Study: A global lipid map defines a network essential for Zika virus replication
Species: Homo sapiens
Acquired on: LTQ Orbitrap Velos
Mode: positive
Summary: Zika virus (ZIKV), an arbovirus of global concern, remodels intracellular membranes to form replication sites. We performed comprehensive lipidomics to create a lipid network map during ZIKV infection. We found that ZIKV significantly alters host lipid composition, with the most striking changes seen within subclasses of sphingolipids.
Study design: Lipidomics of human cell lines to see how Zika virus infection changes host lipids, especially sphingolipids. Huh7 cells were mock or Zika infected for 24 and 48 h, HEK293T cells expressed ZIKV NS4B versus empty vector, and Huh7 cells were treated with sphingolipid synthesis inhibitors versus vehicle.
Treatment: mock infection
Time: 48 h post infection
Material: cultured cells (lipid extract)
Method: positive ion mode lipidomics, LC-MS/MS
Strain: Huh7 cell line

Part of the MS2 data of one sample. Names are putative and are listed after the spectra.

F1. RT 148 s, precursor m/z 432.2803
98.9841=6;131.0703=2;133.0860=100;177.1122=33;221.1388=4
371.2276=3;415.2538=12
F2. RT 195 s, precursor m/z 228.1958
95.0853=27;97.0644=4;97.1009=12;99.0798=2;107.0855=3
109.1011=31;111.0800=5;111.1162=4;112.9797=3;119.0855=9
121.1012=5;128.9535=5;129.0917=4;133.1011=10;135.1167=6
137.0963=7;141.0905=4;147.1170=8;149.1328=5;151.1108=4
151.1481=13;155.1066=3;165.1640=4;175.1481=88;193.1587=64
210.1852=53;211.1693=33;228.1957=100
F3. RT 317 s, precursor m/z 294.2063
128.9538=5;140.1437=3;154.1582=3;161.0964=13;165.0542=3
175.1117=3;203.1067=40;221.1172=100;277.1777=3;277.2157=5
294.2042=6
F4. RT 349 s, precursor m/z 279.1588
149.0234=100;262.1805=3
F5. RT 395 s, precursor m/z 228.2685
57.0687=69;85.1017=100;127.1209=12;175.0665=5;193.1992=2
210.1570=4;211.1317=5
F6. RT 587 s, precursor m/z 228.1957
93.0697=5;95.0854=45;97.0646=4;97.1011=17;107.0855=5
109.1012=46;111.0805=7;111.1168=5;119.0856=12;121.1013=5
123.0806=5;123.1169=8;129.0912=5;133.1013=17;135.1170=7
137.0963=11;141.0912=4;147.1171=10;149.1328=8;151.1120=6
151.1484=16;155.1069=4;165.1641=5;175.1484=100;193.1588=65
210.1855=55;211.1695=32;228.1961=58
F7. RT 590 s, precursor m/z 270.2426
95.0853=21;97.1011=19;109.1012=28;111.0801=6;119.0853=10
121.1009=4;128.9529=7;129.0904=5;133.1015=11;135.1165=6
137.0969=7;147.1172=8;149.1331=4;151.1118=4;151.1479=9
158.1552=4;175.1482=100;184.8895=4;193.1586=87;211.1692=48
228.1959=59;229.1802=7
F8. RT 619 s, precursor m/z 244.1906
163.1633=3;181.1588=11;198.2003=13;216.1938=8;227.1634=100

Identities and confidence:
F1 (432.2803): C18H38O10, seen as [M+NH4]+; assigned to Nonaethylene glycol, OCCOCCOCCOCCOCCOCCOCCOCCOCCO.
Ranked candidates for C18H38O10 [M+NH4]+: 92% Nonaethylene glycol, OCCOCCOCCOCCOCCOCCOCCOCCOCCO; 8% something else
Assigned peaks: m/z 415.2538 C18H39O10+; m/z 221.1388 C10H21O5+; m/z 177.1122 C8H17O4+; m/z 133.0860 C6H13O3+
F2 (228.1958): Composition C13H26NO2+; not identified further. Likely class: Fatty Acyls.
Assigned peaks: m/z 228.1957 C13H26NO2+ (precursor); m/z 211.1693 C13H23O2+; m/z 210.1852 C13H24NO+; m/z 193.1587 C13H21O+; m/z 175.1481 C13H19+; m/z 165.1640 C12H21+; m/z 151.1481 C11H19+; m/z 151.1108 C10H15O+; m/z 149.1328 C11H17+; m/z 147.1170 C11H15+; m/z 141.0905 C8H13O2+; m/z 135.1167 C10H15+; m/z 133.1011 C10H13+; m/z 129.0917 C7H13O2+; m/z 121.1012 C9H13+; m/z 119.0855 C9H11+; m/z 111.1162 C8H15+; m/z 111.0800 C7H11O+; m/z 109.1011 C8H13+; m/z 97.1009 C7H13+; m/z 97.0644 C6H9O+; m/z 95.0853 C7H11+
F3 (294.2063): Composition C17H28NO3+; not identified further.
Assigned peaks: m/z 294.2042 C17H28NO3+ (precursor); m/z 221.1172 C13H17O3+; m/z 161.0964 C11H13O+
F4 (279.1588): Likely formula C16H22O4 ([M+H]+, ion C16H23O4+). Likely class: Benzene and substituted derivatives. Estimated probability 0.90.
Ranked candidates for C16H22O4 [M+H]+: 29% Diisobutyl phthalate, CC(C)COC(=O)c1ccccc1C(=O)OCC(C)C; 8% Dibutyl phthalate, CCCCOC(=O)c1ccccc1C(=O)OCCCC; 7% Octyl hydrogen phthalate, CCCCCCCCOC(=O)c1ccccc1C(=O)O; 56% something else
Assigned peaks: m/z 149.0234 C8H5O3+
F5 (228.2685): Composition C15H34N+; not identified further. Likely class: Organonitrogen compounds. Estimated probability 1.00.
Assigned peaks: m/z 85.1017 C6H13+
F6 (228.1957): Composition C13H26NO2+; not identified further. Likely class: Fatty Acyls.
Assigned peaks: m/z 228.1961 C13H26NO2+ (precursor); m/z 211.1695 C13H23O2+; m/z 210.1855 C13H24NO+; m/z 193.1588 C13H21O+; m/z 175.1484 C13H19+; m/z 165.1641 C12H21+; m/z 151.1484 C11H19+; m/z 151.1120 C10H15O+; m/z 149.1328 C11H17+; m/z 147.1171 C11H15+; m/z 135.1170 C10H15+; m/z 133.1013 C10H13+; m/z 129.0912 C7H13O2+; m/z 123.1169 C9H15+; m/z 123.0806 C8H11O+; m/z 121.1013 C9H13+; m/z 119.0856 C9H11+; m/z 111.1168 C8H15+; m/z 111.0805 C7H11O+; m/z 109.1012 C8H13+; m/z 107.0855 C8H11+; m/z 97.1011 C7H13+; m/z 97.0646 C6H9O+; m/z 95.0854 C7H11+; m/z 93.0697 C7H9+
F7 (270.2426): Composition C16H32NO2+; not identified further. Estimated probability 0.99.
Assigned peaks: m/z 228.1959 C13H26NO2+; m/z 211.1692 C13H23O2+; m/z 193.1586 C13H21O+; m/z 175.1482 C13H19+; m/z 151.1479 C11H19+; m/z 147.1172 C11H15+; m/z 137.0969 C9H13O+; m/z 135.1165 C10H15+; m/z 133.1015 C10H13+; m/z 129.0904 C7H13O2+; m/z 121.1009 C9H13+; m/z 119.0853 C9H11+; m/z 111.0801 C7H11O+; m/z 109.1012 C8H13+; m/z 97.1011 C7H13+; m/z 95.0853 C7H11+
F8 (244.1906): Composition C13H26NO3+; not identified further. Estimated probability 0.98.
Assigned peaks: m/z 227.1634 C13H23O3+; m/z 181.1588 C12H21O+
